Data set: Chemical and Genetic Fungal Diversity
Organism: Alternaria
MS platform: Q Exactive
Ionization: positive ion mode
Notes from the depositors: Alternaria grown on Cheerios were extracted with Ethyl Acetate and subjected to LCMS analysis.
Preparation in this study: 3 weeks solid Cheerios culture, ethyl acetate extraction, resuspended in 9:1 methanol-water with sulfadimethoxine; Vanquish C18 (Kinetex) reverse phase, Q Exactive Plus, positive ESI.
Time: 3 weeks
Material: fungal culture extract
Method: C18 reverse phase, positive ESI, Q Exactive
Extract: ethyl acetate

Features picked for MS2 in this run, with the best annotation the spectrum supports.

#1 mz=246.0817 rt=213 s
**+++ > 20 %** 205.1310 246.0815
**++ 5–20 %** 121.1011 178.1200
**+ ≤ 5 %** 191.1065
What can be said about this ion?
No annotation.

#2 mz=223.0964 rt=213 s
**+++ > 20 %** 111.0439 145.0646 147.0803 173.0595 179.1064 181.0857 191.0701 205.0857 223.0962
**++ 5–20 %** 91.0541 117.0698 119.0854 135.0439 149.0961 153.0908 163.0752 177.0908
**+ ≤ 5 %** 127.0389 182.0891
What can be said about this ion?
Composition C12H15O4+; not identified further. Confidence 1.00.
Fragment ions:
223.0962 precursor
205.0857 C12H13O3+
191.0701 C11H11O3+
181.0857 C10H13O3+
179.1064 C11H15O2+
177.0908 C11H13O2+
173.0595 C11H9O2+
163.0752 C10H11O2+
153.0908 C9H13O2+
149.0961 C10H13O+
147.0803 C10H11O+
145.0646 C10H9O+
135.0439 C8H7O2+
127.0389 C6H7O3+
119.0854 C9H11+
117.0698 C9H9+
111.0439 C6H7O2+
91.0541 C7H7+

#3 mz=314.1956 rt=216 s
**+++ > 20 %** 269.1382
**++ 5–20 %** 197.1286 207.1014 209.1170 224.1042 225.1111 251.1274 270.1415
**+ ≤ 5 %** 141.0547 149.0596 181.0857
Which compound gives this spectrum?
Composition C16H28NO5+; not identified further. Confidence 0.96.
Fragment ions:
269.1382 C14H21O5+
251.1274 C14H19O4+
225.1111 C12H17O4+
209.1170 C12H17O3+
181.0857 C10H13O3+
149.0596 C9H9O2+
141.0547 C7H9O3+

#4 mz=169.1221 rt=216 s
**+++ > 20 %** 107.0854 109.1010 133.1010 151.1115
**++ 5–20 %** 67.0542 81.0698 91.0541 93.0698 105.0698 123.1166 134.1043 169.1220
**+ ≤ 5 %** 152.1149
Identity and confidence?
Composition C10H17O2+; not identified further. Confidence 1.00.
Fragment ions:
169.1220 precursor
151.1115 C10H15O+
133.1010 C10H13+
123.1166 C9H15+
109.1010 C8H13+
107.0854 C8H11+
105.0698 C8H9+
93.0698 C7H9+
91.0541 C7H7+
81.0698 C6H9+
67.0542 C5H7+

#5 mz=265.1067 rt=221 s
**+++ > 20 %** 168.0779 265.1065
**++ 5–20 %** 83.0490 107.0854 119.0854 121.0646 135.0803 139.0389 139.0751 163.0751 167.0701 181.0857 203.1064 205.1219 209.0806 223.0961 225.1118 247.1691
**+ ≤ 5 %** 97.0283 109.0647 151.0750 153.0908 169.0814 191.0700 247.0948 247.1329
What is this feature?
Composition C14H17O5+; not identified further. Likely class: Pyrans. Confidence 0.99.
Fragment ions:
265.1065 precursor
223.0961 C12H15O4+
209.0806 C11H13O4+
203.1064 C13H15O2+
191.0700 C11H11O3+
181.0857 C10H13O3+
168.0779 C9H12O3+•
167.0701 C9H11O3+
163.0751 C10H11O2+
153.0908 C9H13O2+
151.0750 C9H11O2+
139.0751 C8H11O2+
139.0389 C7H7O3+
135.0803 C9H11O+
121.0646 C8H9O+
119.0854 C9H11+
109.0647 C7H9O+
107.0854 C8H11+
97.0283 C5H5O2+
83.0490 C5H7O+

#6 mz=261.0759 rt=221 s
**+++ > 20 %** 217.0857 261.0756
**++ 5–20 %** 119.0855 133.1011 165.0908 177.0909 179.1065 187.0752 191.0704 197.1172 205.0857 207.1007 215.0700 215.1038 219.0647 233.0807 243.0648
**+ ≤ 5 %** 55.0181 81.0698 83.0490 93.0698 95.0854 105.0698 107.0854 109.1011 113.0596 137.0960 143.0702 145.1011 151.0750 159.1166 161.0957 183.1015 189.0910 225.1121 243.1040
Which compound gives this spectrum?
Composition C14H13O5+; not identified further. Confidence 0.99.
Fragment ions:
261.0756 precursor
243.0648 C14H11O4+
233.0807 C13H13O4+
219.0647 C12H11O4+
217.0857 C13H13O3+
215.0700 C13H11O3+
205.0857 C12H13O3+
191.0704 C11H11O3+
189.0910 C12H13O2+
187.0752 C12H11O2+
177.0909 C11H13O2+
161.0957 C11H13O+
145.1011 C11H13+
113.0596 C6H9O2+
105.0698 C8H9+
93.0698 C7H9+
83.0490 C5H7O+
81.0698 C6H9+
55.0181 C3H3O+

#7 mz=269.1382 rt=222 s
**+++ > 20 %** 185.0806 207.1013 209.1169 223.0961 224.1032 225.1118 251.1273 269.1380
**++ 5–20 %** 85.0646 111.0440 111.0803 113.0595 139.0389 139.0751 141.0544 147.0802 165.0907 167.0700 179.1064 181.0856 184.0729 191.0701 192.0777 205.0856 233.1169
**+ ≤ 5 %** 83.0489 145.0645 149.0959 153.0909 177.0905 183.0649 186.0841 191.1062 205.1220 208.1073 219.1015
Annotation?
Composition C14H21O5+; not identified further. Confidence 0.99.
Fragment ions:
269.1380 precursor
251.1273 C14H19O4+
233.1169 C14H17O3+
225.1118 C12H17O4+
224.1032 C12H16O4+•
223.0961 C12H15O4+
219.1015 C13H15O3+
209.1169 C12H17O3+
207.1013 C12H15O3+
205.1220 C13H17O2+
205.0856 C12H13O3+
192.0777 C11H12O3+•
191.1062 C12H15O2+
191.0701 C11H11O3+
185.0806 C9H13O4+
183.0649 C9H11O4+
181.0856 C10H13O3+
179.1064 C11H15O2+
177.0905 C11H13O2+
167.0700 C9H11O3+
165.0907 C10H13O2+
153.0909 C9H13O2+
149.0959 C10H13O+
147.0802 C10H11O+
145.0645 C10H9O+
141.0544 C7H9O3+
139.0751 C8H11O2+
139.0389 C7H7O3+
113.0595 C6H9O2+
111.0803 C7H11O+
111.0440 C6H7O2+
85.0646 C5H9O+
83.0489 C5H7O+

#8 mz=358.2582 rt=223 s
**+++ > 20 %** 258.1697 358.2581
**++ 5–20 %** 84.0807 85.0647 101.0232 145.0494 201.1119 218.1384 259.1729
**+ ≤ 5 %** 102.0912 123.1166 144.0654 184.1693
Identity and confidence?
Likely formula C19H35NO5 ([M+H]+, ion C19H36NO5+). Confidence 0.99.
Structure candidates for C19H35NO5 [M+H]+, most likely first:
20% CCCCOC(=O)CCC(=O)OCCN1C(C)(C)CC(O)CC1(C)C (in silico)
3% CC(C)COC(=O)CCC(=O)OCCN1C(C)(C)CC(O)CC1(C)C (in silico)
77% not listed
Fragment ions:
358.2581 precursor
258.1697 C13H24NO4+
218.1384 C10H20NO4+
201.1119 C10H17O4+
184.1693 C11H22NO+
145.0494 C6H9O4+
144.0654 C6H10NO3+
123.1166 C9H15+
102.0912 C5H12NO+
101.0232 C4H5O3+
85.0647 C5H9O+
84.0807 C5H10N+

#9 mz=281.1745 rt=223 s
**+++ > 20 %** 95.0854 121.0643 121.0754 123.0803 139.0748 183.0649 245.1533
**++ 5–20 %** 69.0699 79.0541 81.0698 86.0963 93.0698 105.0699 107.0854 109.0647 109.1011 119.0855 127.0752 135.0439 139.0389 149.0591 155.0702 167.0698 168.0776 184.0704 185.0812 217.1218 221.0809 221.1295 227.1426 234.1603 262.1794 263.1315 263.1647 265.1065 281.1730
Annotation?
Formula only (level 4): ion C16H25O4+; adduct uncertain.
Fragment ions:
281.1730 precursor
263.1647 C16H23O3+
245.1533 C16H21O2+
227.1426 C16H19O+
217.1218 C14H17O2+
185.0812 C9H13O4+
183.0649 C9H11O4+
167.0698 C9H11O3+
155.0702 C8H11O3+
149.0591 C9H9O2+
139.0748 C8H11O2+
139.0389 C7H7O3+
135.0439 C8H7O2+
127.0752 C7H11O2+
123.0803 C8H11O+
121.0643 C8H9O+
119.0855 C9H11+
109.1011 C8H13+
109.0647 C7H9O+
107.0854 C8H11+
105.0699 C8H9+
95.0854 C7H11+
93.0698 C7H9+
81.0698 C6H9+
79.0541 C6H7+
69.0699 C5H9+

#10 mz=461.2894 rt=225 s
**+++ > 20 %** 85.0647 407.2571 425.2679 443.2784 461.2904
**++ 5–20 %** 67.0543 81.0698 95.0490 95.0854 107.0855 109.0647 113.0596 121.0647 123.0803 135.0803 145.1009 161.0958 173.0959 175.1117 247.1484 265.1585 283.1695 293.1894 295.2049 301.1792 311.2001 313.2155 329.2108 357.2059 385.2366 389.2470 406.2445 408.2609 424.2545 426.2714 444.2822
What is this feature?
Composition C27H41O6+; not identified further. Confidence 1.00.
Fragment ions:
461.2904 precursor
443.2784 C27H39O5+
425.2679 C27H37O4+
407.2571 C27H35O3+
389.2470 C27H33O2+
385.2366 C24H33O4+
357.2059 C22H29O4+
329.2108 C21H29O3+
313.2155 C21H29O2+
311.2001 C21H27O2+
301.1792 C19H25O3+
295.2049 C21H27O+
283.1695 C19H23O2+
247.1484 C19H19+
175.1117 C12H15O+
173.0959 C12H13O+
161.0958 C11H13O+
145.1009 C11H13+
135.0803 C9H11O+
123.0803 C8H11O+
121.0647 C8H9O+
113.0596 C6H9O2+
109.0647 C7H9O+
107.0855 C8H11+
95.0854 C7H11+
95.0490 C6H7O+
85.0647 C5H9O+
81.0698 C6H9+
67.0543 C5H7+

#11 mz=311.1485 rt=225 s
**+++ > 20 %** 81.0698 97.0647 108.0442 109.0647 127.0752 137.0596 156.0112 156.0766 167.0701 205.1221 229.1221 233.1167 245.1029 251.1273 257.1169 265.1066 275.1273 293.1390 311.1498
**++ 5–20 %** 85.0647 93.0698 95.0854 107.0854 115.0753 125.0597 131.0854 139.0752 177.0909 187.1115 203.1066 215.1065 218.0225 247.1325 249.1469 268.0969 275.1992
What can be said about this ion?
Composition C16H23O6+; not identified further. Confidence 1.00.
Fragment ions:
311.1498 precursor
293.1390 C16H21O5+
275.1273 C16H19O4+
265.1066 C14H17O5+
257.1169 C16H17O3+
251.1273 C14H19O4+
247.1325 C15H19O3+
233.1167 C14H17O3+
229.1221 C15H17O2+
215.1065 C14H15O2+
205.1221 C13H17O2+
203.1066 C13H15O2+
187.1115 C13H15O+
177.0909 C11H13O2+
167.0701 C9H11O3+
139.0752 C8H11O2+
137.0596 C8H9O2+
131.0854 C10H11+
127.0752 C7H11O2+
125.0597 C7H9O2+
115.0753 C6H11O2+
109.0647 C7H9O+
107.0854 C8H11+
97.0647 C6H9O+
95.0854 C7H11+
93.0698 C7H9+
85.0647 C5H9O+
81.0698 C6H9+

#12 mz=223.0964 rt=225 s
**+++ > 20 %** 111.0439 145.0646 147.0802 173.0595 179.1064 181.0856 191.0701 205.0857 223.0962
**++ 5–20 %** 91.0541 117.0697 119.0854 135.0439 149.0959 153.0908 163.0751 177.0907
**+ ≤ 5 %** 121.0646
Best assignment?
Composition C12H15O4+; not identified further. Confidence 1.00.
Fragment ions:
223.0962 precursor
205.0857 C12H13O3+
191.0701 C11H11O3+
181.0856 C10H13O3+
179.1064 C11H15O2+
177.0907 C11H13O2+
173.0595 C11H9O2+
163.0751 C10H11O2+
153.0908 C9H13O2+
149.0959 C10H13O+
147.0802 C10H11O+
145.0646 C10H9O+
135.0439 C8H7O2+
121.0646 C8H9O+
119.0854 C9H11+
117.0697 C9H9+
111.0439 C6H7O2+
91.0541 C7H7+

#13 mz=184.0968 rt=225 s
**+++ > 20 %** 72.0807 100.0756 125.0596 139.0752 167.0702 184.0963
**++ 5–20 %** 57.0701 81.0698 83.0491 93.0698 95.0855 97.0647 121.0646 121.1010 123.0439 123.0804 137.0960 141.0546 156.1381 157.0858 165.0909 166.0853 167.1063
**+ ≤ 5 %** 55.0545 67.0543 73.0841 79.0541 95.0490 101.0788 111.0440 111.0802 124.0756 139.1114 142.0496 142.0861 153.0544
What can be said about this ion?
Likely formula C9H13NO3 ([M+H]+, ion C9H14NO3+). Confidence 0.86.
Structure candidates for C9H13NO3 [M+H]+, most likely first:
25% 3-Aipta, CC(=O)C1=C(O)C(C(C)C)NC1=O
9% 5-ethyl-3-(1-hydroxyethylidene)piperidine-2,4-dione, CCC1CNC(=O)C(=C(C)O)C1=O
66% not listed
Fragment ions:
184.0963 precursor
167.0702 C9H11O3+
166.0853 C9H12NO2+
157.0858 C8H13O3+
153.0544 C8H9O3+
142.0861 C7H12NO2+
142.0496 C6H8NO3+
141.0546 C7H9O3+
139.0752 C8H11O2+
125.0596 C7H9O2+
124.0756 C7H10NO+
123.0804 C8H11O+
123.0439 C7H7O2+
121.0646 C8H9O+
111.0802 C7H11O+
111.0440 C6H7O2+
100.0756 C5H10NO+
97.0647 C6H9O+
95.0855 C7H11+
95.0490 C6H7O+
93.0698 C7H9+
83.0491 C5H7O+
81.0698 C6H9+
79.0541 C6H7+
72.0807 C4H10N+
67.0543 C5H7+
57.0701 C4H9+
55.0545 C4H7+

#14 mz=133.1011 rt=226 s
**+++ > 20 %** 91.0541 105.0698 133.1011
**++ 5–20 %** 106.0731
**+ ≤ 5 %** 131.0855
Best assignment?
Composition C10H13+; not identified further. Confidence 1.00.
Fragment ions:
133.1011 precursor
105.0698 C8H9+
91.0541 C7H7+

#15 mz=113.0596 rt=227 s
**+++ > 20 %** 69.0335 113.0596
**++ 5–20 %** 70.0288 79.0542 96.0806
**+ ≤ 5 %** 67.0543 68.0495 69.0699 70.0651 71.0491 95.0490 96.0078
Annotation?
Composition C6H9O2+; not identified further. Confidence 1.00.
Structure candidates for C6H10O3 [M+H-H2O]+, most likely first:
39% (Hydroxyethyl)methacrylate, C=C(C)C(=O)OCCO
61% not listed
Fragment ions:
113.0596 precursor
95.0490 C6H7O+
71.0491 C4H7O+
69.0699 C5H9+
69.0335 C4H5O+
67.0543 C5H7+

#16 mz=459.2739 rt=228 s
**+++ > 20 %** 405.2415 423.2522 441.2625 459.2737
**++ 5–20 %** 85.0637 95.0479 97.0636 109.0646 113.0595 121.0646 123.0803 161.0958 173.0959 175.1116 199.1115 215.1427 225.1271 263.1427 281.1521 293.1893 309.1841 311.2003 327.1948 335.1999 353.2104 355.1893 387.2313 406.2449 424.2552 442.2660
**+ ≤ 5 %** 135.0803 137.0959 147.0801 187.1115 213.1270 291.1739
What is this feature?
Composition C27H39O6+; not identified further. Confidence 0.99.
Fragment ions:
459.2737 precursor
441.2625 C27H37O5+
423.2522 C27H35O4+
405.2415 C27H33O3+
387.2313 C27H31O2+
355.1893 C22H27O4+
353.2104 C23H29O3+
327.1948 C21H27O3+
311.2003 C21H27O2+
309.1841 C21H25O2+
293.1893 C21H25O+
225.1271 C16H17O+
215.1427 C15H19O+
213.1270 C15H17O+
199.1115 C14H15O+
187.1115 C13H15O+
175.1116 C12H15O+
173.0959 C12H13O+
161.0958 C11H13O+
147.0801 C10H11O+
137.0959 C9H13O+
135.0803 C9H11O+
123.0803 C8H11O+
121.0646 C8H9O+
113.0595 C6H9O2+
109.0646 C7H9O+

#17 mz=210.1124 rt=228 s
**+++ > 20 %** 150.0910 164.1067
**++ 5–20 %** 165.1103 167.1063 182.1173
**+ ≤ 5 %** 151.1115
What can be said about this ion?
Composition C11H16NO3+; not identified further. Confidence 1.00.
Fragment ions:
182.1173 C10H16NO2+
167.1063 C10H15O2+
164.1067 C10H14NO+
151.1115 C10H15O+
150.0910 C9H12NO+

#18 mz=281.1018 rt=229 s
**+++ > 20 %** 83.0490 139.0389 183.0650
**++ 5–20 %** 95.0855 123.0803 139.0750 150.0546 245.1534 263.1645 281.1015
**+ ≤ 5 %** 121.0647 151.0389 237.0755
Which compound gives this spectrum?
Likely formula C14H16O6 ([M+H]+, ion C14H17O6+). Confidence 0.80.
Fragment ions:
281.1015 precursor
237.0755 C12H13O5+
183.0650 C9H11O4+
151.0389 C8H7O3+
139.0750 C8H11O2+
139.0389 C7H7O3+
123.0803 C8H11O+
121.0647 C8H9O+
95.0855 C7H11+
83.0490 C5H7O+
